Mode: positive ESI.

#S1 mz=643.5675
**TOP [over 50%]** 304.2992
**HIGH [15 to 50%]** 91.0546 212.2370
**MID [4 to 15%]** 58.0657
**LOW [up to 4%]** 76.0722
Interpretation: No annotation. Retention 4.8 min.

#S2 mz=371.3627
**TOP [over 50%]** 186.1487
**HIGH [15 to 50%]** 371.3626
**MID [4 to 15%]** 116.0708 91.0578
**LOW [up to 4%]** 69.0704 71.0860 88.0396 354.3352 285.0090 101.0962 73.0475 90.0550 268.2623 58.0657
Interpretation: Formula only (level 4): C22H46N2O2, [M+H]+. Retention 4.9 min.
Peaks:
371.3626 C22H47N2O2+ (precursor)
186.1487 C10H20NO2+ (loss of C12H27N)
116.0708 C5H10NO2+

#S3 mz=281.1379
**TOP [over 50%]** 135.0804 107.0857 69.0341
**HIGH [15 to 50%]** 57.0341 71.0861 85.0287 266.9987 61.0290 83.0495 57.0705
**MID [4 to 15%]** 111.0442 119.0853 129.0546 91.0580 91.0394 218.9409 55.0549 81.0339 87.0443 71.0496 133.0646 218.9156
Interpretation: Ion formula C15H21O5+; adduct and structure open. Retention 4.9 min.
Possible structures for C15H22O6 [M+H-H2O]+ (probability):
Cc1ccc(C2OC(CO)C(O)C(C(O)CO)O2)cc1C, p=0.27
Cc1ccc(C2OCC(O)C(C(O)C(O)CO)O2)cc1C, p=0.09
Cc1ccc(C2OCC(O)C(C(O)C(O)CO)O2)c(C)c1, p=0.07
other, p=0.57
Peaks:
135.0804 C9H11O+ (loss of C6H10O4)
133.0646 C9H9O+ (loss of C6H12O4)
129.0546 C6H9O3+ (loss of C9H12O2)
119.0853 C9H11+ (loss of C6H10O5)
111.0442 C6H7O2+ (loss of C9H14O3)
107.0857 C8H11+ (loss of C7H10O5)
91.0394 C3H7O3+ (loss of C12H14O2)
87.0443 C4H7O2+ (loss of C11H14O3)
85.0287 C4H5O2+ (loss of C11H16O3)
83.0495 C5H7O+ (loss of C10H14O4)
81.0339 C5H5O+
71.0861 C5H11+
71.0496 C4H7O+
69.0341 C4H5O+
61.0290 C2H5O2+
57.0705 C4H9+
57.0341 C3H5O+
55.0549 C4H7+

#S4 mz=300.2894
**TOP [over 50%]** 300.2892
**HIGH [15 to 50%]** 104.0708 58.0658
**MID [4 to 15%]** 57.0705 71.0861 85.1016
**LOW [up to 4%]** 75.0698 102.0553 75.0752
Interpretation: Ion formula C18H38NO2+; adduct and structure open. Retention 4.9 min.
Possible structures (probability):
laurcetium, CCCCCCCCCCCC[N+](C)(C)CC(=O)OCC as [M]+, p=0.06
carboxymethyl-dimethyl-tetradecylazanium, CCCCCCCCCCCCCC[N+](C)(C)CC(=O)O as [M+H]+, p=0.04
other, p=0.90
Peaks:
300.2892 C18H38NO2+ (precursor)
104.0708 C4H10NO2+ (loss of C14H28)
85.1016 C6H13+
71.0861 C5H11+
58.0658 C3H8N+
57.0705 C4H9+

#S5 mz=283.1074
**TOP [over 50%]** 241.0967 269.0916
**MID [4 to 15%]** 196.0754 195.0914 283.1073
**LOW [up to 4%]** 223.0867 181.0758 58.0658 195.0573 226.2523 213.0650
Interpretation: Likely formula C16H14N2O3 ([M+H]+, ion C16H15N2O3+). Likely class: Harmala alkaloids. Retention 4.9 min.
Possible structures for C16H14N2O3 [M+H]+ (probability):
COC(=O)c1nc(C(C)=O)c2[nH]c3ccccc3c2c1C, p=0.10
COC(=O)c1cc2c3ccccc3n(C)c2c(C(C)=O)n1 (in silico), p=0.06
other, p=0.84
Peaks:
283.1073 C16H15N2O3+ (precursor)
269.0916 C15H13N2O3+ (loss of CH2)
241.0967 C14H13N2O2+ (loss of C2H2O)
196.0754 C13H10NO+ (loss of C3H5NO2)
195.0914 C13H11N2+ (loss of C3H4O3)

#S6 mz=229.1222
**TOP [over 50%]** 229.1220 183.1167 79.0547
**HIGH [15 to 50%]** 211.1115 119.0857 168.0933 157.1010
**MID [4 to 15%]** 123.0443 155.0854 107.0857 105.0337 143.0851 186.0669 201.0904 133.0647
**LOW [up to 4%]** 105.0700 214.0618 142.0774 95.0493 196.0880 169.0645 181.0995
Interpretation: Ion formula C15H17O2+; adduct and structure open. Retention 4.9 min.
Peaks:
229.1220 C15H17O2+ (precursor)
211.1115 C15H15O+ (loss of H2O)
201.0904 C13H13O2+ (loss of C2H4)
183.1167 C14H15+ (loss of CH2O2)
169.0645 C12H9O+ (loss of C3H8O)
168.0933 C13H12+•
157.1010 C12H13+ (loss of C3H4O2)
155.0854 C12H11+ (loss of C3H6O2)
143.0851 C11H11+ (loss of C4H6O2)
133.0647 C9H9O+ (loss of C6H8O)
123.0443 C7H7O2+ (loss of C8H10)
119.0857 C9H11+ (loss of C6H6O2)
107.0857 C8H11+ (loss of C7H6O2)
105.0700 C8H9+ (loss of C7H8O2)
105.0337 C7H5O+ (loss of C8H12O)
95.0493 C6H7O+ (loss of C9H10O)
79.0547 C6H7+ (loss of C9H10O2)

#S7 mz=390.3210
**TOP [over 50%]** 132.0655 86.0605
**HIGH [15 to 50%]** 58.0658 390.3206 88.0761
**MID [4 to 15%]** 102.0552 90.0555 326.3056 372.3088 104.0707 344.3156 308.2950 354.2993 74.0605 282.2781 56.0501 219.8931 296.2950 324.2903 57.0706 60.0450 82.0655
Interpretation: Likely formula C21H43NO5 ([M+H]+, ion C21H44NO5+). Retention 4.9 min.
Possible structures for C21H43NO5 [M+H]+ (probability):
CCCCCCCCCCCCCCC(O)C(O)C(CO)NC(C)C(=O)O (in silico), p=0.18
other, p=0.82
Peaks:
390.3206 C21H44NO5+ (precursor)
344.3156 C20H42NO3+ (loss of CH2O2)
326.3056 C20H40NO2+ (loss of CH2O2 + H2O)
324.2903 C20H38NO2+ (loss of CH6O3)
308.2950 C20H38NO+ (loss of CH6O4)
296.2950 C19H38NO+ (loss of C2H6O4)
132.0655 C5H10NO3+
104.0707 C4H10NO2+
102.0552 C4H8NO2+
90.0555 C3H8NO2+
88.0761 C4H10NO+
86.0605 C4H8NO+
82.0655 C5H8N+
74.0605 C3H8NO+
60.0450 C2H6NO+
58.0658 C3H8N+
57.0706 C4H9+
56.0501 C3H6N+

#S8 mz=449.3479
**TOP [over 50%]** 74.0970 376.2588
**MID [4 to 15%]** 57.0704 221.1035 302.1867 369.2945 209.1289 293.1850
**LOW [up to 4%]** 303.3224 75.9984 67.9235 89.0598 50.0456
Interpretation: No confident match or formula. Retention 5.0 min.

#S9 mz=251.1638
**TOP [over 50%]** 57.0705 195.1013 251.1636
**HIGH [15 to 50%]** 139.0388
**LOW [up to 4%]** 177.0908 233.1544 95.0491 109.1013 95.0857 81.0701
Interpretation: C15H22O3, seen as [M+H]+. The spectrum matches 3,5-Di-Tert-Butyl-4-Hydroxybenzoic Acid, CC(C)(C)c1cc(C(=O)O)cc(C(C)(C)C)c1O (MSI level 2). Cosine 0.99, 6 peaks. Retention 5.0 min.
Peaks:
251.1636 C15H23O3+ (precursor)
233.1544 C15H21O2+ (loss of H2O)
195.1013 C11H15O3+ from *c1cc(C(=O)O)cc(C(C)(C)C)c1O
177.0908 C11H13O2+ (loss of C4H10O)
139.0388 C7H7O3+ (loss of C8H16)
95.0491 C6H7O+ (loss of C9H16O2)
57.0705 C4H9+ from *C(C)(C)C

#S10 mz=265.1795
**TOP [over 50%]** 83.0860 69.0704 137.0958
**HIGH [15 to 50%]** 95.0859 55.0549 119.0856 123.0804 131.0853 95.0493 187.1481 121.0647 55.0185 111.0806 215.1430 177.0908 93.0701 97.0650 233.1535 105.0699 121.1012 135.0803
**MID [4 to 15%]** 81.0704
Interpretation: Ion formula C16H25O3+; adduct and structure open. Retention 5.0 min.
Possible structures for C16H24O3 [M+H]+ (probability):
COC(=O)C=C(C)C=CC1OC1(C)CCC=C(C)C, p=0.08
COC(=O)C=C(C)C=CC12OC1(C)CCCC2(C)C, p=0.05
other, p=0.87
Peaks:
233.1535 C15H21O2+ (loss of CH4O)
215.1430 C15H19O+ (loss of CH6O2)
187.1481 C14H19+ (loss of C2H6O3)
177.0908 C11H13O2+ (loss of C5H12O)
137.0958 C9H13O+ (loss of C7H12O2)
135.0803 C9H11O+ (loss of C7H14O2)
131.0853 C10H11+ (loss of C6H14O3)
123.0804 C8H11O+ (loss of C8H14O2)
121.1012 C9H13+ (loss of C7H12O3)
121.0647 C8H9O+ (loss of C8H16O2)
119.0856 C9H11+ (loss of C7H14O3)
111.0806 C7H11O+ (loss of C9H14O2)
105.0699 C8H9+ (loss of C8H16O3)
97.0650 C6H9O+ (loss of C10H16O2)
95.0859 C7H11+ (loss of C9H14O3)
95.0493 C6H7O+ (loss of C10H18O2)
93.0701 C7H9+ (loss of C9H16O3)
83.0860 C6H11+ (loss of C10H14O3)
81.0704 C6H9+ (loss of C10H16O3)
69.0704 C5H9+ (loss of C11H16O3)
55.0549 C4H7+
55.0185 C3H3O+

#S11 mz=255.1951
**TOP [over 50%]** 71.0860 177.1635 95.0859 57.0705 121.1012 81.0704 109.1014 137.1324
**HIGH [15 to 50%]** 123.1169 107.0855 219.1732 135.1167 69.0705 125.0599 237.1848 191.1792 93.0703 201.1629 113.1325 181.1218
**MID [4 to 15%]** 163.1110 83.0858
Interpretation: Ion formula C15H27O3+; adduct and structure open. Retention 5.0 min.
Peaks:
237.1848 C15H25O2+ (loss of H2O)
191.1792 C14H23+ (loss of CH2O2 + H2O)
181.1218 C11H17O2+ (loss of C4H10O)
177.1635 C13H21+ (loss of C2H6O3)
137.1324 C10H17+ (loss of C5H10O3)
135.1167 C10H15+ (loss of C5H12O3)
125.0599 C7H9O2+ (loss of C8H18O)
123.1169 C9H15+ (loss of C6H12O3)
121.1012 C9H13+ (loss of C6H14O3)
113.1325 C8H17+ (loss of C7H10O3)
109.1014 C8H13+ (loss of C7H14O3)
107.0855 C8H11+ (loss of C7H16O3)
95.0859 C7H11+ (loss of C8H16O3)
93.0703 C7H9+ (loss of C8H18O3)
83.0858 C6H11+ (loss of C9H16O3)
81.0704 C6H9+ (loss of C9H18O3)
71.0860 C5H11+ (loss of C10H16O3)
69.0705 C5H9+ (loss of C10H18O3)
57.0705 C4H9+ (loss of C11H18O3)

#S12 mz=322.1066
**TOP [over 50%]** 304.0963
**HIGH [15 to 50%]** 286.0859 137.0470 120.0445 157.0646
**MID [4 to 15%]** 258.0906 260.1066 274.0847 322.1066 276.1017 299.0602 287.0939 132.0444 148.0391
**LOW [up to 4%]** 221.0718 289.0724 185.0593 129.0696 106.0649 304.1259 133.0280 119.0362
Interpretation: Ion formula C19H16NO4+; adduct and structure open. Retention 5.0 min.
Peaks:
322.1066 C19H16NO4+ (precursor)
304.0963 C19H14NO3+ (loss of H2O)
286.0859 C19H12NO2+ (loss of 2 H2O)
276.1017 C18H14NO2+ (loss of CH2O2)
260.1066 C18H14NO+ (loss of CH2O3)
258.0906 C18H12NO+ (loss of CH2O2 + H2O)
157.0646 C11H9O+ (loss of C8H7NO3)
148.0391 C8H6NO2+ (loss of C11H10O2)
137.0470 C7H7NO2+•
132.0444 C8H6NO+ (loss of C11H10O3)
120.0445 C7H6NO+

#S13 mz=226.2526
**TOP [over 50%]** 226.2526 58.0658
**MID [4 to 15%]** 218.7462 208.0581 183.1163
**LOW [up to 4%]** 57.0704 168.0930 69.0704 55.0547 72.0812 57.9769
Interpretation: Ion formula C15H32N+; adduct and structure open. Possibly formed in the source. Retention 5.0 min.
Peaks:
226.2526 C15H32N+ (precursor)
58.0658 C3H8N+ (loss of C12H24)

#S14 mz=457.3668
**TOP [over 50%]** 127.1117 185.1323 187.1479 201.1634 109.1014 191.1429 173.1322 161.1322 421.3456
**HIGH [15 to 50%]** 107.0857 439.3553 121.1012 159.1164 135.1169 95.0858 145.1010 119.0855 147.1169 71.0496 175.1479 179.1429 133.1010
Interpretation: Ion formula C30H49O3+; adduct and structure open. Retention 5.0 min.
Peaks:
421.3456 C30H45O+ (loss of 2 H2O)
201.1634 C15H21+
191.1429 C13H19O+
187.1479 C14H19+
185.1323 C14H17+
179.1429 C12H19O+
175.1479 C13H19+
173.1322 C13H17+
161.1322 C12H17+
159.1164 C12H15+
147.1169 C11H15+
145.1010 C11H13+
135.1169 C10H15+
133.1010 C10H13+
127.1117 C8H15O+
121.1012 C9H13+
119.0855 C9H11+
109.1014 C8H13+
107.0857 C8H11+
95.0858 C7H11+
71.0496 C4H7O+

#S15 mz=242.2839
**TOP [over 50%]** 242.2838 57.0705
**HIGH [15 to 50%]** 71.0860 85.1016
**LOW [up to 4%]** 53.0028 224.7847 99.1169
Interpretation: Ion formula C16H36N+; adduct and structure open. Likely class: Organonitrogen compounds. Retention 5.0 min.
Peaks:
242.2838 C16H36N+ (precursor)
85.1016 C6H13+ (loss of C10H23N)
71.0860 C5H11+ (loss of C11H25N)
57.0705 C4H9+ (loss of C12H27N)

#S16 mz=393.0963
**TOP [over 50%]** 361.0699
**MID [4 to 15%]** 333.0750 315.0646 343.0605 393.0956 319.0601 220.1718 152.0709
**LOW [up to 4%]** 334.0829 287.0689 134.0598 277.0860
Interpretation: Likely formula C22H16O7 ([M+H]+, ion C22H17O7+). Likely class: Naphthacenes. Retention 5.0 min.
Possible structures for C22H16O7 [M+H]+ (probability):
CCc1cc(O)c2c(O)c3c(cc2c1C(=O)OC)C(=O)c1cccc(O)c1C3=O, p=0.09
Bisanhydrorutilantinone, CCc1ccc2c(O)c3c(cc2c1C(=O)OC)C(=O)c1c(O)ccc(O)c1C3=O, p=0.06
other, p=0.85
Peaks:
393.0956 C22H17O7+ (precursor)
361.0699 C21H13O6+ (loss of CH4O)
343.0605 C21H11O5+ (loss of CH6O2)
333.0750 C20H13O5+ (loss of C2H4O2)
319.0601 C19H11O5+ (loss of C3H6O2)
315.0646 C20H11O4+ (loss of C2H6O3)

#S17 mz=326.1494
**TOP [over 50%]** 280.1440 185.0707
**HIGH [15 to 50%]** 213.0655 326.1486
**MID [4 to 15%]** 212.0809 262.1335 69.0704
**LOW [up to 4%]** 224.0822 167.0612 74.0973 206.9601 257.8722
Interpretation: Likely formula C18H19N3O3 ([M+H]+, ion C18H20N3O3+). Retention 5.0 min.
Possible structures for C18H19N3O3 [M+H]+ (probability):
CCC(C)C(NC(=O)c1cc2c(cn1)[nH]c1ccccc12)C(=O)O, p=0.05
CC(C)CC(NC(=O)c1nccc2c1[nH]c1ccccc12)C(=O)O (in silico), p=0.04
CC(C)CC(NC(=O)c1cc2c(cn1)[nH]c1ccccc12)C(=O)O, p=0.03
other, p=0.88
Peaks:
326.1486 C18H20N3O3+ (precursor)
280.1440 C17H18N3O+ (loss of CH2O2)
262.1335 C17H16N3+ (loss of CH2O2 + H2O)
213.0655 C12H9N2O2+ (loss of C6H11NO)
185.0707 C11H9N2O+ (loss of C7H11NO2)
69.0704 C5H9+

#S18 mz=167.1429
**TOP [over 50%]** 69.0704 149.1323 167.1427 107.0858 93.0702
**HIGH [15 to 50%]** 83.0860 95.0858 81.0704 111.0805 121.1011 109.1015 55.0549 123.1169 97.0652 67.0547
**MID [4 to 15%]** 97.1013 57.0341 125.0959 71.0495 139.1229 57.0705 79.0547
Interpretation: Ion formula C11H19O+; adduct and structure open. Retention 5.0 min.
Peaks:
167.1427 C11H19O+ (precursor)
149.1323 C11H17+ (loss of H2O)
125.0959 C8H13O+ (loss of C3H6)
123.1169 C9H15+ (loss of C2H4O)
121.1011 C9H13+ (loss of C2H6O)
111.0805 C7H11O+ (loss of C4H8)
109.1015 C8H13+ (loss of C3H6O)
107.0858 C8H11+ (loss of C3H8O)
97.1013 C7H13+ (loss of C4H6O)
97.0652 C6H9O+ (loss of C5H10)
95.0858 C7H11+ (loss of C4H8O)
93.0702 C7H9+ (loss of C4H10O)
83.0860 C6H11+ (loss of C5H8O)
81.0704 C6H9+ (loss of C5H10O)
79.0547 C6H7+ (loss of C5H12O)
71.0495 C4H7O+ (loss of C7H12)
69.0704 C5H9+ (loss of C6H10O)
67.0547 C5H7+ (loss of C6H12O)
57.0705 C4H9+ (loss of C7H10O)
57.0341 C3H5O+ (loss of C8H14)
55.0549 C4H7+ (loss of C7H12O)

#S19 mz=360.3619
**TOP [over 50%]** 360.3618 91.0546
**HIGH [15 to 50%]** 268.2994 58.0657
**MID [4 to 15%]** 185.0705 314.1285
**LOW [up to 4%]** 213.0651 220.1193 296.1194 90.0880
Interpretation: [M]+ of C25H46N: Cetalkonium, CCCCCCCCCCCCCCCC[N+](C)(C)Cc1ccccc1, or an isomer much like it. Likely class: Benzene and substituted derivatives. Retention 5.0 min.
Possible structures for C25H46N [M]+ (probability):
Cetalkonium, CCCCCCCCCCCCCCCC[N+](C)(C)Cc1ccccc1, p=0.97
other, p=0.03
Peaks:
360.3618 C25H46N+ (precursor)
268.2994 C18H38N+ (loss of C7H8)
91.0546 C7H7+
58.0657 C3H8N+

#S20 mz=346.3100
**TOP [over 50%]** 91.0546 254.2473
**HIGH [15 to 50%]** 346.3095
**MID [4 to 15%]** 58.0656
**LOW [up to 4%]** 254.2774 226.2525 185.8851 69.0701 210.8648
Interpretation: Likely formula C23H40NO ([M]+, ion C23H40NO+). Retention 5.0 min.
Possible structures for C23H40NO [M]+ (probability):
CC(=O)CCCCCCCCCCCC[N+](C)(C)Cc1ccccc1, p=0.30
other, p=0.70
Peaks:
346.3095 C23H40NO+ (precursor)
254.2473 C16H32NO+ (loss of C7H8)
91.0546 C7H7+
58.0656 C3H8N+

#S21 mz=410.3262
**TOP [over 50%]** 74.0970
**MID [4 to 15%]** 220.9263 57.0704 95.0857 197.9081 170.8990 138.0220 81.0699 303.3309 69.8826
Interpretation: Ion formula C24H44NO4+; adduct and structure open. Retention 5.1 min.
Peaks:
95.0857 C7H11+
81.0699 C6H9+
74.0970 C4H12N+
57.0704 C4H9+

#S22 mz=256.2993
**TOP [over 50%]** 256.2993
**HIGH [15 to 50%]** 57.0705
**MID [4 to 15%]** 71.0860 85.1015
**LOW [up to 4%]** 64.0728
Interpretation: Ion formula C17H38N+; adduct and structure open. Likely class: Organonitrogen compounds. Retention 5.1 min.
Peaks:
256.2993 C17H38N+ (precursor)
85.1015 C6H13+ (loss of C11H25N)
71.0860 C5H11+ (loss of C12H27N)
57.0705 C4H9+ (loss of C13H29N)

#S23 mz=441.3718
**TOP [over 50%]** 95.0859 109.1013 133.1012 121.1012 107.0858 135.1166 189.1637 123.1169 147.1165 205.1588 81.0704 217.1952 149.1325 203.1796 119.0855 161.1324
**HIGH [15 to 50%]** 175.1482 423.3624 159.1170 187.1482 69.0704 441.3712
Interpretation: Ion formula C30H49O2+; adduct and structure open. Likely class: Prenol lipids. Retention 5.1 min.
Peaks:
441.3712 C30H49O2+ (precursor)
423.3624 C30H47O+ (loss of H2O)
217.1952 C16H25+
205.1588 C14H21O+
203.1796 C15H23+
189.1637 C14H21+
187.1482 C14H19+
175.1482 C13H19+
161.1324 C12H17+
159.1170 C12H15+
149.1325 C11H17+
147.1165 C11H15+
135.1166 C10H15+
133.1012 C10H13+
123.1169 C9H15+
121.1012 C9H13+
119.0855 C9H11+
109.1013 C8H13+
107.0858 C8H11+
95.0859 C7H11+
81.0704 C6H9+
69.0704 C5H9+

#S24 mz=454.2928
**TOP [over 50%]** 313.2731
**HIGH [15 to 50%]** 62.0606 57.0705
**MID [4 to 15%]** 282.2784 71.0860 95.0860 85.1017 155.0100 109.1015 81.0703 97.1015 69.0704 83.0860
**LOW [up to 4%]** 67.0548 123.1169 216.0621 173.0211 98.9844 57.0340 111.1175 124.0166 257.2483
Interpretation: Lipid: LPE 16:0 (C21H44NO7P, [M+H]+). Branching and the place of the chain on the backbone are not determined. Retention 5.3 min.
Peaks:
313.2731 C19H37O3+ (loss of C2H8NO4P)
282.2784 C18H36NO+ (loss of C3H9O6P)
155.0100 C3H8O5P+
109.1015 C8H13+
97.1015 C7H13+
95.0860 C7H11+
85.1017 C6H13+
83.0860 C6H11+
81.0703 C6H9+
71.0860 C5H11+
69.0704 C5H9+
62.0606 C2H8NO+
57.0705 C4H9+

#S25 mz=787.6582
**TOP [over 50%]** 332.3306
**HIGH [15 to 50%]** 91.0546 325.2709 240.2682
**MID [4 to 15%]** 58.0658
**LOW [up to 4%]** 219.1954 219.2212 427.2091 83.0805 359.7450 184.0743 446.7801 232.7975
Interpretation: Unknown. Retention 5.3 min.

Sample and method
Organism or sample type: Streptomyces sp.
Mass spectrometer: Q Exactive HF
Study: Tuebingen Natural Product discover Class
Keywords: Natural compounds, Streptomyces
